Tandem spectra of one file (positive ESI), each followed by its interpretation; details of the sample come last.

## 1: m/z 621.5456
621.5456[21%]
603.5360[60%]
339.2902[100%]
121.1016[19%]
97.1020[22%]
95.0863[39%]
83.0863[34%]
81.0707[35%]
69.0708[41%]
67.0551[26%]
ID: Ion formula probably C39H73O5+. RT 14.0 min.
Peaks: 67.0551 C5H7+ | 69.0708 C5H9+ | 81.0707 C6H9+ | 83.0863 C6H11+ | 95.0863 C7H11+ | 97.1020 C7H13+ | 121.1016 C9H13+ | 339.2902 C21H39O3+ | 603.5360 C39H71O4+ | 621.5456 precursor

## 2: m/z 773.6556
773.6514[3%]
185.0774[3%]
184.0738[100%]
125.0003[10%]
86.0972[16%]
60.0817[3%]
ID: SM 39:1;O2, C44H89N2O6P, [M+H]+; sphingomyelin by its class-specific fragments. Only the total of carbons and double bonds is known. RT 14.0 min.
Peaks: 86.0972 C5H12N+ | 125.0003 C2H6O4P+ | 184.0738 C5H15NO4P+ | 773.6514 precursor

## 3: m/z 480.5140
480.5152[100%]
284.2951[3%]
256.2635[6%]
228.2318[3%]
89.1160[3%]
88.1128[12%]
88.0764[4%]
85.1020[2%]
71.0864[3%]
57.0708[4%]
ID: C32H66NO+ fits the precursor and fragments; [M+H]+ of C32H65NO. Structure not assigned. RT 13.9 min.
Peaks: 57.0708 C4H9+ | 71.0864 C5H11+ | 85.1020 C6H13+ | 88.0764 C4H10NO+ | 88.1128 C5H14N+ | 228.2318 C14H30NO+ | 256.2635 C16H34NO+ | 284.2951 C18H38NO+ | 480.5152 precursor

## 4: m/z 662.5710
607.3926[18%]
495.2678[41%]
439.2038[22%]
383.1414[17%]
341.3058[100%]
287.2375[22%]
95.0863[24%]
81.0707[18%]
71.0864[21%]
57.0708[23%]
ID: [M+NH4]+ of DG 18:0_20:4, C41H72O5 (rule-based lipid annotation). RT 14.0 min.
Peaks: 57.0708 C4H9+ | 71.0864 C5H11+ | 81.0707 C6H9+ | 95.0863 C7H11+ | 287.2375 C20H31O+ | 341.3058 C21H41O3+

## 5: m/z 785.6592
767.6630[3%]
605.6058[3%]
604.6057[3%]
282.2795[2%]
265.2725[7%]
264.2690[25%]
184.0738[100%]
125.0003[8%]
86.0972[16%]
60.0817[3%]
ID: Lipid SM 40:2;O2 (C45H89N2O6P, [M+H]+); chains and positions are not fixed. RT 14.1 min.
Peaks: 86.0972 C5H12N+ | 125.0003 C2H6O4P+ | 184.0738 C5H15NO4P+ | 264.2690 C18H34N+

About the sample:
Source: Homo sapiens
Instrument: Q-Exactive
Preparation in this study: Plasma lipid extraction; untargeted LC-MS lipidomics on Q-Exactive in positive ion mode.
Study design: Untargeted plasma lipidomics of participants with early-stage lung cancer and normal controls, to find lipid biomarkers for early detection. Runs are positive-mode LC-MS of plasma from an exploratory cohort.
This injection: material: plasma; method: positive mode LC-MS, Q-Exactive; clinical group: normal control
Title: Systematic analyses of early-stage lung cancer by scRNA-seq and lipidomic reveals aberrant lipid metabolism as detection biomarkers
